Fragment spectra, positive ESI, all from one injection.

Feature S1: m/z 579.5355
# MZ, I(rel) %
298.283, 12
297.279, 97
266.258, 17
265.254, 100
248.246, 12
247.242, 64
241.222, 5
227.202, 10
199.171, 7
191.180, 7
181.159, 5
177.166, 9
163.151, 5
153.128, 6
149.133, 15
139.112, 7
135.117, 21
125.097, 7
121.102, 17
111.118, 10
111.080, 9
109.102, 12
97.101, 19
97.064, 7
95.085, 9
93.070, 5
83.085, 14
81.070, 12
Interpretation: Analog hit: DG 36:2 | [M+H]+ | delta -42.0106 | -C2H2O. Formula C37H70O4, [M+H]+. The scaffold is a hypothesis. Observed at 526 s.
Annotated peaks: 297.279 C19H37O2+ | 265.254 C18H33O+ | 247.242 C18H31+ | 191.180 C14H23+ | 181.159 C12H21O+ | 153.128 C10H17O+ | 149.133 C11H17+ | 139.112 C9H15O+ | 135.117 C10H15+ | 125.097 C8H13O+ | 121.102 C9H13+ | 111.118 C8H15+ | 109.102 C8H13+ | 97.101 C7H13+ | 95.085 C7H11+ | 83.085 C6H11+ | 81.070 C6H9+

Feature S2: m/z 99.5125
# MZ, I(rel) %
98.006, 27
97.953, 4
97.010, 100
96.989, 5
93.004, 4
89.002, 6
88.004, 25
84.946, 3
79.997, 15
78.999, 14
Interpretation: No annotation. Observed at 481 s.

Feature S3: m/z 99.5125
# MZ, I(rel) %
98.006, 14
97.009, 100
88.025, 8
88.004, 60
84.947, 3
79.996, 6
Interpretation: Unknown. Observed at 413 s.

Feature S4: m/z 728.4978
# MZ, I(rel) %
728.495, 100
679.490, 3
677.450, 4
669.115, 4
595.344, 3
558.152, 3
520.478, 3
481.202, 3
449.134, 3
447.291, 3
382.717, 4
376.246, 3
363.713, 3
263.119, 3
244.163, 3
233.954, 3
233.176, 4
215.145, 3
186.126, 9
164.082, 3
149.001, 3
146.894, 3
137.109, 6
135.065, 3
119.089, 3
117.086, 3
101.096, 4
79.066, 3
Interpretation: Not annotated. Observed at 486 s.

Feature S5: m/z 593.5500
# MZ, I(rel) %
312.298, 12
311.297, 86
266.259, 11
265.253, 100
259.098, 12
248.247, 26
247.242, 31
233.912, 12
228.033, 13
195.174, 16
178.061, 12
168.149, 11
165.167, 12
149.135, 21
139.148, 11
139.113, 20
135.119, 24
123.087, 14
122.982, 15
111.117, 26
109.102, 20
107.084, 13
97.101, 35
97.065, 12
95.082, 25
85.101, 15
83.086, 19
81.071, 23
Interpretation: Composition C38H73O4+; not identified further. Likely class: Fatty Acyls. (p = 0.99). Observed at 498 s.
Annotated peaks: 311.297 C20H39O2+ | 265.253 C18H33O+ | 247.242 C18H31+ | 139.148 C10H19+ | 139.113 C9H15O+ | 111.117 C8H15+ | 109.102 C8H13+ | 97.101 C7H13+ | 97.065 C6H9O+ | 85.101 C6H13+ | 83.086 C6H11+ | 81.071 C6H9+

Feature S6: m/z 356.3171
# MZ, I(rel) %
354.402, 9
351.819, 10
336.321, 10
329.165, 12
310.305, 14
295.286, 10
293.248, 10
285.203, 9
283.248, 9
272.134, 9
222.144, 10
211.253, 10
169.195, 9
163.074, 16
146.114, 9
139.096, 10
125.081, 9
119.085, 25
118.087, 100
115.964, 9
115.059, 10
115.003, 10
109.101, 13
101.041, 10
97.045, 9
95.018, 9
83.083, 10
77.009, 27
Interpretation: Composition C21H42NO3+; not identified further. (p = 0.97). Observed at 415 s.
Annotated peaks: 293.248 C19H33O2+ (C2H9NO lost) | 169.195 C12H25+ (C9H17NO3 lost) | 119.085 C9H11+ | 118.087 C5H12NO2+ | 109.101 C8H13+

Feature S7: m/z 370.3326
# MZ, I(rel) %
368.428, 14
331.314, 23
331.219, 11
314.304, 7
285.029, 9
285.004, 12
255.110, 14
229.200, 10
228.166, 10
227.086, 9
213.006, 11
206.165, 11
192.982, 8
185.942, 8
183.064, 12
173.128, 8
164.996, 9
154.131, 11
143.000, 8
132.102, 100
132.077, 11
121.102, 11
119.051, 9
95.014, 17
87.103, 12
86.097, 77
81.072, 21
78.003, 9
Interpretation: Composition C22H44NO3+; not identified further. (p = 1.00). Observed at 431 s.
Annotated peaks: 132.102 C6H14NO2+ | 121.102 C9H13+ | 95.014 C5H3O2+ | 86.097 C5H12N+

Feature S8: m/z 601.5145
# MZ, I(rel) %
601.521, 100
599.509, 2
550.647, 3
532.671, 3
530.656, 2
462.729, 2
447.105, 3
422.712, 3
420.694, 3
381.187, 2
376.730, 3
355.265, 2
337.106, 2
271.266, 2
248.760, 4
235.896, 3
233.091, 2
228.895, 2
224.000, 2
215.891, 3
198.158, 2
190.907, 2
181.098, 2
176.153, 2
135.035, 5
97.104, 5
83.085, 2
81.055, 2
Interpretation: No confident match or formula. Observed at 493 s.

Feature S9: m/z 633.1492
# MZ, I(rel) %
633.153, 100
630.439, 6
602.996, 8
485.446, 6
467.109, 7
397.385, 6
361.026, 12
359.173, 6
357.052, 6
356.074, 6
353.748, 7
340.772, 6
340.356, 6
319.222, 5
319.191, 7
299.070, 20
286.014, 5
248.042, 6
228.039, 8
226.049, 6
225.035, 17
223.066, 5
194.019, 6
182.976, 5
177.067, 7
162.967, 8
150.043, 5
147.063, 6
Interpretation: Unassigned. Observed at 474 s.

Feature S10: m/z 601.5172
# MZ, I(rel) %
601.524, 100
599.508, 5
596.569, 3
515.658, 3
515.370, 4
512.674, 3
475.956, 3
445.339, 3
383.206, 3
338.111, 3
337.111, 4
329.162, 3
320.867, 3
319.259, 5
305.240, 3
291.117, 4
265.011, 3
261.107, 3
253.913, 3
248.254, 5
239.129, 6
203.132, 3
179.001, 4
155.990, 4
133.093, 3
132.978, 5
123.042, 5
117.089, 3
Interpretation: No confident match or formula. Observed at 459 s.

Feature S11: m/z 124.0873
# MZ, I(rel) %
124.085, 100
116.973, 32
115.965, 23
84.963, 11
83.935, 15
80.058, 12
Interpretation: No confident match or formula. Observed at 436 s.

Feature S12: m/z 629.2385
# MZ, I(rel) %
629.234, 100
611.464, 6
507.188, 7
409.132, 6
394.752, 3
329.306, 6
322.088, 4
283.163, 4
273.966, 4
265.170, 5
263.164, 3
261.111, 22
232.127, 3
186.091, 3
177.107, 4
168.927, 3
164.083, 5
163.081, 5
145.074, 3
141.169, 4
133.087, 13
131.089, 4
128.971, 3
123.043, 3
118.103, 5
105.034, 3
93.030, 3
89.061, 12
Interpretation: No annotation. Observed at 390 s.

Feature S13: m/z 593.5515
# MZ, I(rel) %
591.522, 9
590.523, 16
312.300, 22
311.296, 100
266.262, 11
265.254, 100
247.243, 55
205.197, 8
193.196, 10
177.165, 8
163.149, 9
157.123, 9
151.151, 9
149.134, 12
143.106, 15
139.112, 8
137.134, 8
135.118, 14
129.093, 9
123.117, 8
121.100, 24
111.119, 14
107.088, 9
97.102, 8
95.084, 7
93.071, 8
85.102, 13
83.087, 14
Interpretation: Composition C38H73O4+; not identified further. (p = 0.99). Observed at 499 s.
Annotated peaks: 311.296 C20H39O2+ | 265.254 C18H33O+ | 247.243 C18H31+ | 193.196 C14H25+ | 163.149 C12H19+ | 157.123 C9H17O2+ | 143.106 C8H15O2+ | 139.112 C9H15O+ | 135.118 C10H15+ | 123.117 C9H15+ | 97.102 C7H13+ | 85.102 C6H13+

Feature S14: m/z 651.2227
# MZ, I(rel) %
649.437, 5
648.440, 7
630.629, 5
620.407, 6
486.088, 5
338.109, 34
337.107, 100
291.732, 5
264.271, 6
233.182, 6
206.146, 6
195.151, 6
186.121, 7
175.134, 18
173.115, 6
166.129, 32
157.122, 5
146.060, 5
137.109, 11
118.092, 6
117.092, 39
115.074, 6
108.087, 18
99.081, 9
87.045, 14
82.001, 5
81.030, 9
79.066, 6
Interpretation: Composition C36H36NaO10+; not identified further. (p = 0.96). Observed at 473 s.
Annotated peaks: 175.134 C9H19O3+ | 157.122 C9H17O2+ | 117.092 C6H13O2+ | 99.081 C6H11O+ | 87.045 C4H7O2+

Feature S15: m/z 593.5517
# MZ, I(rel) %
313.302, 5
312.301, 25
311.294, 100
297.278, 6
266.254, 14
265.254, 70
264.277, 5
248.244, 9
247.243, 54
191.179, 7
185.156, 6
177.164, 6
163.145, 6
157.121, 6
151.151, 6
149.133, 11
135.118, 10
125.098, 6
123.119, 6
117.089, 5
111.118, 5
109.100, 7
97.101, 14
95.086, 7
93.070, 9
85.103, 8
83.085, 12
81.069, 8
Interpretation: Composition C38H73O4+; not identified further. (p = 0.99). Observed at 521 s.
Annotated peaks: 311.294 C20H39O2+ | 265.254 C18H33O+ | 247.243 C18H31+ | 191.179 C14H23+ | 177.164 C13H21+ | 149.133 C11H17+ | 135.118 C10H15+ | 97.101 C7H13+ | 95.086 C7H11+ | 93.070 C7H9+ | 83.085 C6H11+

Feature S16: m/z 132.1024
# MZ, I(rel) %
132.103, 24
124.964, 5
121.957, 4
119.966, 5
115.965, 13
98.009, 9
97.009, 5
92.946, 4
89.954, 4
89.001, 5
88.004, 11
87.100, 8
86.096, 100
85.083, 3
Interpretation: Likely formula C6H13NO2 ([M+H]+, ion C6H14NO2+). Likely class: Carboxylic acids and derivatives. (p = 0.97). Observed at 457 s.
Chance of each structure for C6H13NO2 [M+H]+: Leucine, CC(C)CC(N)C(=O)O: 13% | Isoleucine, CCC(C)C(N)C(=O)O: 6% | Norleucine, CCCCC(N)C(=O)O: 4% | other: 77%
Annotated peaks: 132.103 C6H14NO2+ precursor | 86.096 C5H12N+ (CH2O2 lost)

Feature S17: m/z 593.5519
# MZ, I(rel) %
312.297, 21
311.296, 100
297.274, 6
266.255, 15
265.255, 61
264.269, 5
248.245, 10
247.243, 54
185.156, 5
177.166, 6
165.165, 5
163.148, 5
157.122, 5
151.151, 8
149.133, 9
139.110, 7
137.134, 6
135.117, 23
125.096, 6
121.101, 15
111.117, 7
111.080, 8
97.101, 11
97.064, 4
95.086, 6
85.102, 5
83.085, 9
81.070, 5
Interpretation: Composition C38H73O4+; not identified further. (p = 0.99). Observed at 522 s.
Annotated peaks: 311.296 C20H39O2+ | 247.243 C18H31+ | 163.148 C12H19+ | 149.133 C11H17+ | 135.117 C10H15+ | 125.096 C8H13O+ | 121.101 C9H13+ | 111.117 C8H15+ | 111.080 C7H11O+ | 97.101 C7H13+ | 95.086 C7H11+ | 85.102 C6H13+ | 83.085 C6H11+ | 81.070 C6H9+

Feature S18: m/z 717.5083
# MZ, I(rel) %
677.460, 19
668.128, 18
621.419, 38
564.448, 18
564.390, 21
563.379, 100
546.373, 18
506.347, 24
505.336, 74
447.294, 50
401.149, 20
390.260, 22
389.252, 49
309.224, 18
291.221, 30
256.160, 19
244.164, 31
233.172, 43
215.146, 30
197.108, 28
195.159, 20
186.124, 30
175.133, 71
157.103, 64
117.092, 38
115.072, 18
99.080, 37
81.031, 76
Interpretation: No annotation. Observed at 484 s.

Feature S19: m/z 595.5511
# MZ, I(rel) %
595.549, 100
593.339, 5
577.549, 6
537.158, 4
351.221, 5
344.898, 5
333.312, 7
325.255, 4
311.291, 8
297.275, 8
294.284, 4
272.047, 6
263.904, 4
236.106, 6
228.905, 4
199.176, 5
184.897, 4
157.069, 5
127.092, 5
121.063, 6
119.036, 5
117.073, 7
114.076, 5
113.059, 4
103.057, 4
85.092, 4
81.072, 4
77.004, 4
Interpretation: No annotation. Observed at 442 s.

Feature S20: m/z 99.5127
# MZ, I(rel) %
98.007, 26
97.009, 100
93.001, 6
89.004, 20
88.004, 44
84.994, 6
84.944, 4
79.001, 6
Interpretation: No confident match or formula. Observed at 514 s.

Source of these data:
Species: Homo sapiens
Mass spectrometer: maXis
Sample metadata: clinical group: rotavirus vaccine non-responder; material: stool; treatment: antibiotic use: <1 month; cesarean delivery: No; extract: 90% ethanol
Dataset: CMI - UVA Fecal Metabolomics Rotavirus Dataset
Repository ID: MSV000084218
